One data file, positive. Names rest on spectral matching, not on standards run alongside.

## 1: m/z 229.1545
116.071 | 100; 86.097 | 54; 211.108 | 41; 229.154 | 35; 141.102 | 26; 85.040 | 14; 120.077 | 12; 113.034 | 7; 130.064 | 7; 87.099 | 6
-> C11H21N2O3+; most likely C11H20N2O3 as [M+H]+. No structure assigned. It comes off at 73 s.
Peak formulas, by exact mass: 85.040 C3H5N2O+; 86.097 C5H12N+; 113.034 C4H5N2O2+; 116.071 C5H10NO2+; 130.064 C9H8N+ loss of C2H13NO3; 141.102 C7H13N2O+ loss of C4H8O2; 229.154 precursor
Structure candidates for C11H20N2O3 [M+H]+, most likely first: Leucylproline, CC(C)CC(N)C(=O)N1CCCC1C(=O)O (30%); H-Ile-Pro-OH, CCC(C)C(N)C(=O)N1CCCC1C(=O)O (15%); not listed (55%)

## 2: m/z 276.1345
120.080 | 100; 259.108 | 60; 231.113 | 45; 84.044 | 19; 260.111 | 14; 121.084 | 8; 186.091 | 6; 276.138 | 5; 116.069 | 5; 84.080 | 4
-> The ion is C14H18N3O3+. It comes off at 69 s.
Peak formulas, by exact mass: 84.044 C4H6NO+; 116.069 C5H10NO2+; 120.080 C8H10N+; 186.091 C12H12NO+ loss of C2H6N2O2; 231.113 C13H15N2O2+ loss of CH3NO; 259.108 C14H15N2O3+ loss of NH3
Structure candidates for C14H17N3O3 [M+H]+, most likely first: Cyclo(S-Phe-S-Gln), NC(=O)CCC1NC(=O)C(Cc2ccccc2)NC1=O (30%); not listed (70%)

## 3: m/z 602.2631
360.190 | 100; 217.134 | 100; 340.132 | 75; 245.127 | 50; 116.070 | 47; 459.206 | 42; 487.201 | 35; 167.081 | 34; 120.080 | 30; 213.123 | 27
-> C29H40N5O7S+; most likely C29H39N5O7S as [M+H]+. No structure assigned. It comes off at 169 s.
Peak formulas, by exact mass: 116.070 C5H10NO2+; 120.080 C8H10N+; 167.081 C8H11N2O2+; 213.123 C10H17N2O3+; 217.134 C13H17N2O+; 245.127 C14H17N2O2+; 340.132 C15H22N3O4S+; 487.201 C24H31N4O5S+
Structure candidates for C29H39N5O7S [M+H]+, most likely first: CSCCC(NC(=O)C1CCC(=O)N1)C(=O)N1CCCC1C(=O)NC(Cc1ccccc1)C(=O)N1CCCC1C(=O)O (in silico) (22%); not listed (78%)

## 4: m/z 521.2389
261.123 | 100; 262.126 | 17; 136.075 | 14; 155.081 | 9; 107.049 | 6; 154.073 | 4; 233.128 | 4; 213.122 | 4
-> The ion is C28H33N4O6+. It comes off at 86 s.
Peak formulas, by exact mass: 107.049 C7H7O+; 136.075 C8H10NO+; 155.081 C7H11N2O2+; 261.123 C14H17N2O3+

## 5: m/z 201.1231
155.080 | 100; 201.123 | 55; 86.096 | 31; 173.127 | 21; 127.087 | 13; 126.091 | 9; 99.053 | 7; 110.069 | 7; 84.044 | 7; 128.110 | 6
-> C9H17N2O3+; most likely C9H16N2O3 as [M+H]+. No structure assigned. Likely class: Carboxylic acids and derivatives. It comes off at 58 s.
Peak formulas, by exact mass: 84.044 C4H6NO+; 86.096 C5H12N+; 126.091 C7H12NO+ loss of C2H5NO2; 127.087 C6H11N2O+ loss of C3H6O2; 155.080 C7H11N2O2+ loss of C2H6O; 173.127 C8H17N2O2+ loss of CO; 201.123 precursor
Structure candidates for C9H16N2O3 [M+H]+, most likely first: CC(C)CC1N=C(O)C(CO)N=C1O (32%); Cyclo-(Ile-Ser), CCC(C)C1NC(=O)C(CO)NC1=O (15%); 1,3-diethyl-6-(hydroxymethyl)piperazine-2,5-dione, CCC1NC(=O)C(CO)N(CC)C1=O (6%); not listed (47%)

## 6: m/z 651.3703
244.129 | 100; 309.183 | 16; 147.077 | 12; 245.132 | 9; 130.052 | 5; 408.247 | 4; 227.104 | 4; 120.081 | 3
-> C31H51N6O9+; most likely C31H50N6O9 as [M+H]+. No structure assigned. It comes off at 182 s.
Peak formulas, by exact mass: 147.077 C5H11N2O3+; 227.104 C11H11N6+; 244.129 C10H18N3O4+

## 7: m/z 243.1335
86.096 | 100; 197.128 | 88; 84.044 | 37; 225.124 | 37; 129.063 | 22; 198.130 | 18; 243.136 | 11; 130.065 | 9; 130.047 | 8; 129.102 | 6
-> C11H19N2O4+; most likely C11H18N2O4 as [M+H]+. No structure assigned. Likely class: Carboxylic acids and derivatives. It comes off at 109 s.
Peak formulas, by exact mass: 84.044 C4H6NO+; 86.096 C5H12N+; 129.102 C6H13N2O+; 197.128 C10H17N2O2+ loss of CH2O2; 225.124 C11H17N2O3+ loss of H2O
Structure candidates for C11H18N2O4 [M+H]+, most likely first: 3-(5-butan-2-yl-3,6-dioxopiperazin-2-yl)propanoic acid, CCC(C)C1NC(=O)C(CCC(=O)O)NC1=O (7%); PyroglutamylIsoleucine, CCC(C)C(NC(=O)C1CCC(=O)N1)C(=O)O (6%); Pyroglutamylleucine, CC(C)CC(NC(=O)C1CCC(=O)N1)C(=O)O (5%); not listed (82%)

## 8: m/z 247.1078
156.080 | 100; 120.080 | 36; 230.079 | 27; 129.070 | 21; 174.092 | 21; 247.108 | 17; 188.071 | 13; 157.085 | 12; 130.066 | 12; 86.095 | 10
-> C13H15N2O3+; most likely C13H14N2O3 as [M+H]+. No structure assigned. It comes off at 76 s.
Peak formulas, by exact mass: 120.080 C8H10N+; 129.070 C10H9+; 130.066 C9H8N+; 156.080 C11H10N+ loss of C2H5NO3; 188.071 C11H10NO2+ loss of C2H5NO; 247.108 precursor
Structure candidates for C13H14N2O3 [M+H]+, most likely first: O=C(O)C1Cc2c([nH]c3ccccc23)C(CO)N1 (50%); O=C(O)C1Cc2c([nH]c3ccccc23)CN1CO (4%); N-Acetyltryptophan, CC(=O)NC(Cc1c[nH]c2ccccc12)C(=O)O (3%); not listed (43%)

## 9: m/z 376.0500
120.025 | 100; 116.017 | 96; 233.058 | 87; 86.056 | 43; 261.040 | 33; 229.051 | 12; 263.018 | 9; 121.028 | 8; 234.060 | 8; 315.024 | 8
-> Unassigned. It comes off at 150 s.

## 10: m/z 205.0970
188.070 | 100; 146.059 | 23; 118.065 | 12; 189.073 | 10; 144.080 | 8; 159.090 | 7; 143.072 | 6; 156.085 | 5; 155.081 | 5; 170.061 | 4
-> C11H12N2O2, seen as [M+H]+. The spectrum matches Tryptophan, C(N)(Cc1c[nH]c2ccccc12)C(=O)O (MSI level 2). Alternative with the same formula: O=C(O)CNCc1c[nH]c2ccccc12. It comes off at 57 s.
Peak formulas, by exact mass: 118.065 C8H8N+ loss of C3H5NO2; 144.080 C10H10N+ loss of CH3NO2; 146.059 C9H8NO+ loss of C2H5NO; 159.090 C10H11N2+ loss of CH2O2; 170.061 C11H8NO+ loss of H2O + NH3; 188.070 C11H10NO2+ loss of NH3

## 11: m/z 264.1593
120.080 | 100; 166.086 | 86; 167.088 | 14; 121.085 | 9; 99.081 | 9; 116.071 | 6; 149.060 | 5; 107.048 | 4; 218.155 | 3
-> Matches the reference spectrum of Phe-C6:0. Formula C15H21NO3, ion [M+H]+, structure CCCCCC(=O)NC(Cc1ccccc1)C(=O)O. It comes off at 195 s.
Peak formulas, by exact mass: 99.081 C6H11O+ (piece *C(=O)CCCCC); 120.080 C8H10N+ phenylalanine immonium; 149.060 C9H9O2+ (piece *C(Cc1ccccc1)C(=O)O); 166.086 C9H12NO2+ (piece *NC(Cc1ccccc1)C(=O)O)

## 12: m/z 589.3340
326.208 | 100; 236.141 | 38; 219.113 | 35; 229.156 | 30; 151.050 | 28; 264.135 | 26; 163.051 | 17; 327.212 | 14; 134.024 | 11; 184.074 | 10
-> C29H45N6O7+; most likely C29H44N6O7 as [M+H]+. No structure assigned. It comes off at 181 s.
Peak formulas, by exact mass: 134.024 C7H4NO2+; 151.050 C7H7N2O2+; 163.051 C8H7N2O2+; 184.074 C12H10NO+; 219.113 C12H15N2O2+; 229.156 C11H21N2O3+; 236.141 C14H20O3+•

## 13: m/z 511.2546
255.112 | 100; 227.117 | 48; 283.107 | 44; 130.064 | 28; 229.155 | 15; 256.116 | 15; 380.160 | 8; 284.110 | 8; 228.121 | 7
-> C27H35N4O6+; most likely C27H34N4O6 as [M+H]+. No structure assigned. It comes off at 180 s.
Peak formulas, by exact mass: 130.064 C9H8N+; 227.117 C14H15N2O+; 229.155 C11H21N2O3+; 255.112 C15H15N2O2+; 283.107 C16H15N2O3+; 380.160 C21H22N3O4+

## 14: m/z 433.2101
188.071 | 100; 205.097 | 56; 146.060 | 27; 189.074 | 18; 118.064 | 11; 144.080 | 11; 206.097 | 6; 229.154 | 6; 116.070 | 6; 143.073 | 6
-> C21H29N4O6+; most likely C21H28N4O6 as [M+H]+. No structure assigned. It comes off at 53 s.
Peak formulas, by exact mass: 116.070 C5H10NO2+; 118.064 C8H8N+; 144.080 C10H10N+; 146.060 C9H8NO+; 188.071 C11H10NO2+; 205.097 C11H13N2O2+; 229.154 C11H21N2O3+

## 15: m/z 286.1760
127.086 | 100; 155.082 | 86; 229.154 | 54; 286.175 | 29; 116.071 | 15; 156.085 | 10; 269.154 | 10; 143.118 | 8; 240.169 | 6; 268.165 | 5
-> C13H24N3O4+; most likely C13H23N3O4 as [M+H]+. No structure assigned. It comes off at 51 s.
Peak formulas, by exact mass: 116.071 C5H10NO2+; 127.086 C6H11N2O+; 143.118 C7H15N2O+; 155.082 C7H11N2O2+; 229.154 C11H21N2O3+ loss of C2H3NO; 240.169 C12H22N3O2+ loss of CH2O2; 268.165 C13H22N3O3+ loss of H2O; 286.175 precursor
Structure candidates for C13H23N3O4 [M+H]+, most likely first: Gly-Pro-Ile, CCC(C)C(NC(=O)C1CCCN1C(=O)CN)C(=O)O (20%); Gly-Pro-Leu, CC(C)CC(NC(=O)C1CCCN1C(=O)CN)C(=O)O (17%); not listed (63%)

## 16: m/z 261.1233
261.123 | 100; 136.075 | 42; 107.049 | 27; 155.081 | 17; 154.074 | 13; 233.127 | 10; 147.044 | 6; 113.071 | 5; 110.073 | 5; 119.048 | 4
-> [M+H]+ of C14H16N2O3. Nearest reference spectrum cyclo(tyrosyl-prolyl), O=C1C(Cc2ccc(O)cc2)N=C(O)C2CCCN12; the fit is partial, so an isomer is as likely. It comes off at 80 s.
Peak formulas, by exact mass: 107.049 C7H7O+; 113.071 C5H9N2O+; 119.048 C8H7O+; 136.075 C8H10NO+; 147.044 C9H7O2+; 154.074 C7H10N2O2+•; 155.081 C7H11N2O2+; 233.127 C13H17N2O2+ loss of CO; 261.123 precursor

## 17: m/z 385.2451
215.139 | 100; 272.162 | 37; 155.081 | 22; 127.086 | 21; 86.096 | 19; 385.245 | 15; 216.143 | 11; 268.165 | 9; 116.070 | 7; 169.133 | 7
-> C18H33N4O5+; most likely C18H32N4O5 as [M+H]+. No structure assigned. Likely class: Polypeptides. It comes off at 140 s.
Peak formulas, by exact mass: 86.096 C5H12N+; 116.070 C5H10NO2+; 127.086 C6H11N2O+; 155.081 C7H11N2O2+; 169.133 C9H17N2O+; 215.139 C10H19N2O3+; 268.165 C13H22N3O3+; 385.245 precursor
Structure candidates for C18H32N4O5 [M+H]+, most likely first: CCC(C)C(N)C(=O)NCC(=O)N1CCCC1C(=O)NC(C(=O)O)C(C)C (in silico) (11%); CC(C)CC(N)C(=O)NCC(=O)N1CCCC1C(=O)NC(C(=O)O)C(C)C (in silico) (11%); not listed (78%)

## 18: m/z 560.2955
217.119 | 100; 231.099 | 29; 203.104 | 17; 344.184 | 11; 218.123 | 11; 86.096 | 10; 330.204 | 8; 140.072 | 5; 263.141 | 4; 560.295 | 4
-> C24H42N5O10+; most likely C24H41N5O10 as [M+H]+. No structure assigned. It comes off at 136 s.
Peak formulas, by exact mass: 86.096 C5H12N+; 203.104 C11H13N3O+•; 217.119 C9H17N2O4+; 344.184 C17H28O7+•; 560.295 precursor
Structure candidates for C24H41N5O10 [M+H]+, most likely first: CCC(C)C(NC(=O)C(CCC(=O)O)NC(=O)C(N)C(C)O)C(=O)N1CCCC1C(=O)NC(C(=O)O)C(C)O (in silico) (12%); CC(C)CC(NC(=O)C(CCC(=O)O)NC(=O)C(N)C(C)O)C(=O)N1CCCC1C(=O)NC(C(=O)O)C(C)O (in silico) (7%); not listed (81%)

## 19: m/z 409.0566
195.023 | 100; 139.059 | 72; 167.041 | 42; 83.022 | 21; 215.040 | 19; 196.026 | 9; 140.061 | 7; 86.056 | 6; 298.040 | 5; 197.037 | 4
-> Unassigned. It comes off at 143 s.

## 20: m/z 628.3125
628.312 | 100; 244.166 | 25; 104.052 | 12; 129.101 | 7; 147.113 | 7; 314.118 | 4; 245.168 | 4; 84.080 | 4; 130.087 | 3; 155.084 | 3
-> C27H46N7O8S+; most likely C27H45N7O8S as [M+H]+. No structure assigned. It comes off at 86 s.
Peak formulas, by exact mass: 84.080 C5H10N+; 104.052 C4H10NS+; 129.101 C6H13N2O+; 147.113 C6H15N2O2+; 155.084 C12H11+; 244.166 C11H22N3O3+; 628.312 precursor
Structure candidates for C27H45N7O8S [M+H]+, most likely first: CSCCC(NC(=O)C(C)NC(=O)C1CCC(=O)N1)C(=O)NC(C)C(=O)N1CCCC1C(=O)NC(CCCCN)C(=O)O (in silico) (20%); not listed (80%)

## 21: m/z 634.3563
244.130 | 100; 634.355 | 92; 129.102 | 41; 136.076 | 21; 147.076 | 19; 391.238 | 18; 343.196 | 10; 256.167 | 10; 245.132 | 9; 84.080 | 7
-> C30H48N7O8+; most likely C30H47N7O8 as [M+H]+. No structure assigned. It comes off at 90 s.
Peak formulas, by exact mass: 84.080 C5H10N+; 129.102 C6H13N2O+; 136.076 C8H10NO+; 147.076 C5H11N2O3+; 343.196 C15H27N4O5+; 391.238 C25H31N2O2+; 634.355 precursor
Structure candidates for C30H47N7O8 [M+H]+, most likely first: CC(C)C(NC(=O)C(CCCCN)NC(=O)C(N)Cc1ccc(O)cc1)C(=O)N1CCCC1C(=O)NC(CCC(N)=O)C(=O)O (in silico) (21%); CC(C)C(NC(=O)C(Cc1ccc(O)cc1)NC(=O)C(N)CCCCN)C(=O)N1CCCC1C(=O)NC(CCC(N)=O)C(=O)O (in silico) (4%); not listed (75%)

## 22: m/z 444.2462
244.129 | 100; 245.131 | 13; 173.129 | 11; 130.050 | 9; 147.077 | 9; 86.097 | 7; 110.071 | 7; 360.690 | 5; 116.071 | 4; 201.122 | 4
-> C19H34N5O7+; most likely C19H33N5O7 as [M+H]+. No structure assigned. It comes off at 77 s.
Peak formulas, by exact mass: 86.097 C5H12N+; 110.071 C5H8N3+; 116.071 C5H10NO2+; 130.050 C5H8NO3+; 147.077 C5H11N2O3+; 173.129 C8H17N2O2+; 201.122 C9H17N2O3+; 244.129 C10H18N3O4+
Structure candidates for C19H33N5O7 [M+H]+, most likely first: CCC(C)C(NC(=O)C(N)CO)C(=O)N1CCCC1C(=O)NC(CCC(N)=O)C(=O)O (in silico) (13%); CC(C)CC(NC(=O)C(N)CO)C(=O)N1CCCC1C(=O)NC(CCC(N)=O)C(=O)O (in silico) (6%); not listed (81%)

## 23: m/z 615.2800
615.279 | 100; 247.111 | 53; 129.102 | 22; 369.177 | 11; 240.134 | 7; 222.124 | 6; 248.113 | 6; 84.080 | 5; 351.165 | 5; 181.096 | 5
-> C26H43N6O9S+; most likely C26H42N6O9S as [M+H]+. No structure assigned. It comes off at 79 s.
Peak formulas, by exact mass: 84.080 C5H10N+; 129.102 C6H13N2O+; 181.096 C9H13N2O2+; 222.124 C11H16N3O2+; 240.134 C11H18N3O3+; 615.279 precursor
Structure candidates for C26H42N6O9S [M+H]+, most likely first: CSCCC(NC(=O)C1CCCN1C(=O)C(CCC(=O)O)NC(=O)C(CCCCN)NC(=O)C1CCC(=O)N1)C(=O)O (in silico) (23%); not listed (77%)

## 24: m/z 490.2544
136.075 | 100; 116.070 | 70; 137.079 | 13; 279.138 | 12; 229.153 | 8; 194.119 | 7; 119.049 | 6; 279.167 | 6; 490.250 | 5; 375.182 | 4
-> Not annotated. It comes off at 191 s.

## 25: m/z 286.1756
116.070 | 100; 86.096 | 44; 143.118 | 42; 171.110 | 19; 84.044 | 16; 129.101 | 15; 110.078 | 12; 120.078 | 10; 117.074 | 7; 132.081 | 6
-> C13H24N3O4+; most likely C13H23N3O4 as [M+H]+. No structure assigned. It comes off at 103 s.
Peak formulas, by exact mass: 84.044 C4H6NO+; 86.096 C5H12N+; 116.070 C5H10NO2+; 132.081 C9H10N+; 143.118 C7H15N2O+
Structure candidates for C13H23N3O4 [M+H]+, most likely first: Gly-Leu-Pro, CC(C)CC(NC(=O)CN)C(=O)N1CCCC1C(=O)O (26%); Gly-Ile-Pro, CCC(C)C(NC(=O)CN)C(=O)N1CCCC1C(=O)O (11%); CC(C)CC(N)C(=O)NCC(=O)N1CCCC1C(=O)O (5%); not listed (58%)

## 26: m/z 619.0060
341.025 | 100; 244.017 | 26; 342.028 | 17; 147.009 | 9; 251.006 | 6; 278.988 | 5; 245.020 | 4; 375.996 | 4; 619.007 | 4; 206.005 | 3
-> No confident match or formula. It comes off at 148 s.

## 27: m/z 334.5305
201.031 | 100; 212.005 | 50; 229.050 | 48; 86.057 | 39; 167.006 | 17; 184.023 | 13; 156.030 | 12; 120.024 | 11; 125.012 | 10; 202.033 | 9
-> No annotation. It comes off at 153 s.

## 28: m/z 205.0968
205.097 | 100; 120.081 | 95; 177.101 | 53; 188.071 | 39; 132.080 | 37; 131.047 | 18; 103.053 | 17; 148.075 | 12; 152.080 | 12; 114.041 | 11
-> The ion is C11H13N2O2+. It comes off at 79 s.
Peak formulas, by exact mass: 103.053 C8H7+; 120.081 C8H10N+ loss of C3H3NO2; 132.080 C9H10N+ loss of C2H3NO2; 148.075 C9H10NO+ loss of C2H3NO; 177.101 C10H13N2O+ loss of CO; 188.071 C11H10NO2+ loss of NH3; 205.097 precursor

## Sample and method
Source given for the study: Homo sapiens
Instrument: maXis
Preparation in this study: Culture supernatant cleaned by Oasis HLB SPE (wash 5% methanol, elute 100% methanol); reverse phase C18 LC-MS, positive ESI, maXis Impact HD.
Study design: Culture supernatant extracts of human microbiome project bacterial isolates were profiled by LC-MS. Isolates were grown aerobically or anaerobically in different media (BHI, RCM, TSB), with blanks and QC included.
Strain: Bacteroides fragilis CL07T00C01
Extract: SPE, 100% methanol elution
Setting: anaerobic
Material: culture supernatant
Medium: tryptic soy broth
Method: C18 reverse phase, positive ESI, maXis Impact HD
Project: HMP cultures full set
